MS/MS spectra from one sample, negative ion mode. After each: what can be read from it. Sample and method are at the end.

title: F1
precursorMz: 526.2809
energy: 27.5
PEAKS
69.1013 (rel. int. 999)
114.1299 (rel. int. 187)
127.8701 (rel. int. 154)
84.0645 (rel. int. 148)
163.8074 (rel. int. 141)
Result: No confident match or formula.

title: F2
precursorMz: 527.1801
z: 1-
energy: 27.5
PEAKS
527.1799 (rel. int. 999) [C21H35O13S- precursor]
80.9652 (rel. int. 542) [HO3S-]
225.0072 (rel. int. 146) [C6H9O7S-]
94.9809 (rel. int. 118) [CH3O3S-]
164.9864 (rel. int. 113) [C4H5O5S-]
79.9574 (rel. int. 81)
71.0138 (rel. int. 69) [C3H3O2-]
148.9916 (rel. int. 62) [C4H5O4S-]
61.9883 (rel. int. 54)
78.9859 (rel. int. 50) [CH3O2S-]
152.9863 (rel. int. 49) [C3H5O5S-]
85.0295 (rel. int. 45) [C4H5O2-]
134.9759 (rel. int. 43) [C3H3O4S-]
59.0138 (rel. int. 42) [C2H3O2-]
209.1187 (rel. int. 30) [C12H17O3-]
87.0087 (rel. int. 29) [C3H3O3-]
125.0246 (rel. int. 28) [C6H5O3-]
73.0294 (rel. int. 27) [C3H5O2-]
Result: C21H35O13S-; most likely C21H36O13S as [M-H]-. No structure assigned.

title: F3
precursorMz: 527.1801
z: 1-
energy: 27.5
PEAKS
527.1799 (rel. int. 999) [C21H35O13S- precursor]
80.9652 (rel. int. 542) [HO3S-]
225.0072 (rel. int. 146) [C6H9O7S-]
94.9809 (rel. int. 118) [CH3O3S-]
164.9864 (rel. int. 113) [C4H5O5S-]
79.9574 (rel. int. 81)
71.0138 (rel. int. 69) [C3H3O2-]
148.9916 (rel. int. 62) [C4H5O4S-]
61.9883 (rel. int. 54)
78.9859 (rel. int. 50) [CH3O2S-]
152.9863 (rel. int. 49) [C3H5O5S-]
85.0295 (rel. int. 45) [C4H5O2-]
134.9759 (rel. int. 43) [C3H3O4S-]
59.0138 (rel. int. 42) [C2H3O2-]
209.1187 (rel. int. 30) [C12H17O3-]
87.0087 (rel. int. 29) [C3H3O3-]
125.0246 (rel. int. 28) [C6H5O3-]
73.0294 (rel. int. 27) [C3H5O2-]
Result: C21H35O13S-; most likely C21H36O13S as [M-H]-. No structure assigned.

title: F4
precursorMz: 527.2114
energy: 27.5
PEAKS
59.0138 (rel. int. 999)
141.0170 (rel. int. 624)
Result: Unassigned.

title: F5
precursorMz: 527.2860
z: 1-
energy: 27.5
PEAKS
527.2859 (rel. int. 999) [C27H43O10- precursor]
277.2172 (rel. int. 730) [C18H29O2-]
113.0246 (rel. int. 275) [C5H5O3-]
249.0617 (rel. int. 229) [C9H13O8-]
85.0296 (rel. int. 194) [C4H5O2-]
75.0087 (rel. int. 187) [C2H3O3-]
71.0138 (rel. int. 170) [C3H3O2-]
59.0138 (rel. int. 158) [C2H3O2-]
99.0089 (rel. int. 120) [C4H3O3-]
87.0087 (rel. int. 63) [C3H3O3-]
95.0139 (rel. int. 51) [C5H3O2-]
72.9930 (rel. int. 48) [C2HO3-]
175.0246 (rel. int. 46) [C6H7O6-]
117.0193 (rel. int. 44) [C4H5O4-]
89.0244 (rel. int. 39) [C3H5O3-]
509.2770 (rel. int. 37) [C27H41O9- (H2O lost)]
267.0719 (rel. int. 32) [C9H15O9-]
Result: Ion formula C27H43O10-; adduct and structure open.

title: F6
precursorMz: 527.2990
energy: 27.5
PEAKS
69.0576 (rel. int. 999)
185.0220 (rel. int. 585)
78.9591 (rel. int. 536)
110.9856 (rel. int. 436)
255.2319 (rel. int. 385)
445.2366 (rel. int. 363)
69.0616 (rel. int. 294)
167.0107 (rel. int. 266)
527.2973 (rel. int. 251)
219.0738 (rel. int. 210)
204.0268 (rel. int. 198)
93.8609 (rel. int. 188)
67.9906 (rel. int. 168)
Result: Unassigned.

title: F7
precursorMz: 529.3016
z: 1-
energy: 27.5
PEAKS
293.2123 (rel. int. 999) [C18H29O3-]
253.0928 (rel. int. 293) [C9H17O8-]
59.0138 (rel. int. 95) [C2H3O2-]
195.1389 (rel. int. 86) [C12H19O2-]
275.2015 (rel. int. 68) [C18H27O2-]
101.0245 (rel. int. 55) [C4H5O3-]
223.1339 (rel. int. 52) [C13H19O3-]
71.0138 (rel. int. 50) [C3H3O2-]
89.0244 (rel. int. 49) [C3H5O3-]
294.2154 (rel. int. 41)
Result: Ion formula C27H45O10-; adduct and structure open.

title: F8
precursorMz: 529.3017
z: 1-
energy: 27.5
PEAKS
529.3017 (rel. int. 999) [C27H45O10- precursor]
279.2328 (rel. int. 712) [C18H31O2-]
113.0245 (rel. int. 193) [C5H5O3-]
249.0615 (rel. int. 172) [C9H13O8-]
75.0087 (rel. int. 153) [C2H3O3-]
85.0295 (rel. int. 150) [C4H5O2-]
71.0138 (rel. int. 130) [C3H3O2-]
59.0138 (rel. int. 124) [C2H3O2-]
99.0088 (rel. int. 83) [C4H3O3-]
277.2173 (rel. int. 66) [C18H29O2-]
61.9882 (rel. int. 63)
72.9931 (rel. int. 50) [C2HO3-]
87.0088 (rel. int. 50) [C3H3O3-]
78.9591 (rel. int. 40)
445.2396 (rel. int. 37)
95.0139 (rel. int. 35) [C5H3O2-]
175.0248 (rel. int. 34) [C6H7O6-]
Result: Ion formula C27H45O10-; adduct and structure open.

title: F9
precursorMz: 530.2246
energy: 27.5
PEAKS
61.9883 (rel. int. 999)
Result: Not annotated.

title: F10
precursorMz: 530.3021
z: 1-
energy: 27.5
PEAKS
255.2330 (rel. int. 999) [C16H31O2-]
61.9883 (rel. int. 708)
480.3096 (rel. int. 622)
277.2173 (rel. int. 437) [C18H29O2-]
78.9591 (rel. int. 280)
445.2361 (rel. int. 218)
530.3041 (rel. int. 127) [C24H50ClNO7P- precursor]
224.0694 (rel. int. 96)
167.0114 (rel. int. 66)
110.9853 (rel. int. 58)
278.2208 (rel. int. 50)
280.2362 (rel. int. 44)
Result: Ion formula C24H50ClNO7P-; adduct and structure open.

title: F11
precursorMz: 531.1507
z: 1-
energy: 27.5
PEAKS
351.0873 (rel. int. 999) [C20H15O6-]
59.0138 (rel. int. 674) [C2H3O2-]
89.0244 (rel. int. 388) [C3H5O3-]
71.0138 (rel. int. 356) [C3H3O2-]
95.0138 (rel. int. 284) [C5H3O2-]
113.0244 (rel. int. 186) [C5H5O3-]
101.0244 (rel. int. 170) [C4H5O3-]
119.0350 (rel. int. 145) [C4H7O4-]
335.0560 (rel. int. 136) [C19H11O6-]
336.0638 (rel. int. 133) [C19H12O6-•]
85.0294 (rel. int. 104) [C4H5O2-]
137.0244 (rel. int. 66) [C7H5O3-]
291.0668 (rel. int. 64) [C18H11O4-]
179.0563 (rel. int. 63) [C6H11O6-]
263.0710 (rel. int. 50) [C17H11O3-]
Result: C26H27O12-; most likely C26H28O12 as [M-H]-. No structure assigned.

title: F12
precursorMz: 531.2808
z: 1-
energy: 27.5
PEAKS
531.2811 (rel. int. 999) [C26H43O11- precursor]
59.0138 (rel. int. 747) [C2H3O2-]
71.0138 (rel. int. 533) [C3H3O2-]
89.0244 (rel. int. 516) [C3H5O3-]
101.0244 (rel. int. 345) [C4H5O3-]
399.2384 (rel. int. 305) [C21H35O7-]
149.0455 (rel. int. 222) [C5H9O5-]
73.0294 (rel. int. 193) [C3H5O2-]
113.0245 (rel. int. 177) [C5H5O3-]
99.0087 (rel. int. 168) [C4H3O3-]
85.0295 (rel. int. 159) [C4H5O2-]
119.0350 (rel. int. 132) [C4H7O4-]
161.0454 (rel. int. 85) [C6H9O5-]
131.0350 (rel. int. 78) [C5H7O4-]
191.0562 (rel. int. 70) [C7H11O6-]
83.0139 (rel. int. 59) [C4H3O2-]
125.0246 (rel. int. 44) [C6H5O3-]
233.0672 (rel. int. 37) [C9H13O7-]
Result: C26H43O11-; most likely C26H44O11 as [M-H]-. No structure assigned.

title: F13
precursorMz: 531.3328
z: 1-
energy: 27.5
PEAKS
307.1914 (rel. int. 999) [C18H27O4-]
289.1808 (rel. int. 871) [C18H25O3-]
223.1338 (rel. int. 472) [C13H19O3-]
325.2018 (rel. int. 310) [C18H29O5-]
245.1913 (rel. int. 206) [C17H25O-]
171.1026 (rel. int. 147) [C9H15O3-]
61.9883 (rel. int. 132)
153.0923 (rel. int. 116) [C9H13O2-]
185.1183 (rel. int. 106) [C10H17O3-]
499.3077 (rel. int. 96) [C30H43O6- (CH4O lost)]
59.0137 (rel. int. 89) [C2H3O2-]
191.1445 (rel. int. 88) [C13H19O-]
209.1180 (rel. int. 87) [C12H17O3-]
205.1230 (rel. int. 74) [C13H17O2-]
125.0971 (rel. int. 70) [C8H13O-]
195.1389 (rel. int. 70) [C12H19O2-]
109.0296 (rel. int. 66) [C6H5O2-]
163.1129 (rel. int. 56) [C11H15O-]
Result: Ion formula C31H47O7-; adduct and structure open.

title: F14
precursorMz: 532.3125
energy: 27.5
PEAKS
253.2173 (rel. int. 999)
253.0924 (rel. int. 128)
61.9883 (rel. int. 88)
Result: Unknown.

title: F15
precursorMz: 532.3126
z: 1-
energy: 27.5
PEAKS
253.2173 (rel. int. 999) [C16H29O2-]
253.0926 (rel. int. 120) [C9H17O8-]
61.9882 (rel. int. 71)
Result: The ion is best explained as C26H46NO10-.

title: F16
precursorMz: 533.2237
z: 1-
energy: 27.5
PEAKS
533.2234 (rel. int. 999) [C24H37O13- precursor]
59.0138 (rel. int. 571) [C2H3O2-]
71.0138 (rel. int. 235) [C3H3O2-]
101.0244 (rel. int. 177) [C4H5O3-]
89.0244 (rel. int. 163) [C3H5O3-]
187.1128 (rel. int. 133) [C13H15O-]
161.0974 (rel. int. 114) [C11H13O-]
285.1704 (rel. int. 99) [C15H25O5-]
73.0293 (rel. int. 95) [C3H5O2-]
113.0244 (rel. int. 95) [C5H5O3-]
283.1024 (rel. int. 95)
189.0921 (rel. int. 94) [C12H13O2-]
85.0294 (rel. int. 83) [C4H5O2-]
205.1225 (rel. int. 81)
107.0503 (rel. int. 78) [C7H7O-]
161.0456 (rel. int. 73) [C6H9O5-]
207.1032 (rel. int. 66) [C12H15O3-]
116.9285 (rel. int. 64)
Result: Ion formula C24H37O13-; adduct and structure open.

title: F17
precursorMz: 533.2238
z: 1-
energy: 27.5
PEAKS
533.2241 (rel. int. 999) [C24H37O13- precursor]
59.0138 (rel. int. 409) [C2H3O2-]
293.1026 (rel. int. 262) [C15H17O6-]
71.0137 (rel. int. 202) [C3H3O2-]
323.1135 (rel. int. 188) [C16H19O7-]
89.0244 (rel. int. 180) [C3H5O3-]
101.0244 (rel. int. 151) [C4H5O3-]
187.1128 (rel. int. 146) [C13H15O-]
161.0970 (rel. int. 135) [C11H13O-]
283.1029 (rel. int. 131) [C10H19O9-]
189.0919 (rel. int. 104) [C12H13O2-]
205.1230 (rel. int. 96) [C13H17O2-]
249.1129 (rel. int. 85) [C14H17O4-]
113.0249 (rel. int. 83) [C5H5O3-]
85.0293 (rel. int. 77) [C4H5O2-]
121.0509 (rel. int. 69) [C4H9O4-]
107.0501 (rel. int. 65) [C7H7O-]
87.0088 (rel. int. 61) [C3H3O3-]
Result: Ion formula C24H37O13-; adduct and structure open.

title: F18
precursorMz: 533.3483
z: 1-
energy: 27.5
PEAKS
59.0138 (rel. int. 999) [C2H3O2-]
Result: Ion formula C31H49O7-; adduct and structure open.

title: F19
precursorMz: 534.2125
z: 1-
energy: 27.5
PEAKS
306.0764 (rel. int. 999) [C10H16N3O6S-]
143.0462 (rel. int. 420) [C5H7N2O3-]
128.0354 (rel. int. 318) [C5H6NO3-]
272.0887 (rel. int. 185) [C10H14N3O6-]
74.0247 (rel. int. 138) [C2H4NO2-]
130.0874 (rel. int. 138) [C6H12NO2-]
61.9883 (rel. int. 127)
59.0138 (rel. int. 109) [C2H3O2-]
160.0074 (rel. int. 104) [C5H6NO3S-]
99.0564 (rel. int. 97) [C4H7N2O-]
180.0666 (rel. int. 97) [C9H10NO3-]
254.0777 (rel. int. 95) [C10H12N3O5-]
179.0457 (rel. int. 80) [C8H7N2O3-]
210.0880 (rel. int. 74) [C9H12N3O3-]
534.2133 (rel. int. 70) [C22H36N3O10S- precursor]
288.0654 (rel. int. 65) [C10H14N3O5S-]
73.0295 (rel. int. 57) [C3H5O2-]
58.0297 (rel. int. 53) [C2H4NO-]
Result: Ion formula C22H36N3O10S-; adduct and structure open.

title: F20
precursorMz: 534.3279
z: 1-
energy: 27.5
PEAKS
255.2327 (rel. int. 999) [C16H31O2-]
253.0927 (rel. int. 142) [C9H17O8-]
235.0816 (rel. int. 41) [C9H15O7-]
Result: Ion formula C26H48NO10-; adduct and structure open.

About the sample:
Source given for the study: Rostellularia procumbens
Mass spectrometer: Q Exactive
Dataset: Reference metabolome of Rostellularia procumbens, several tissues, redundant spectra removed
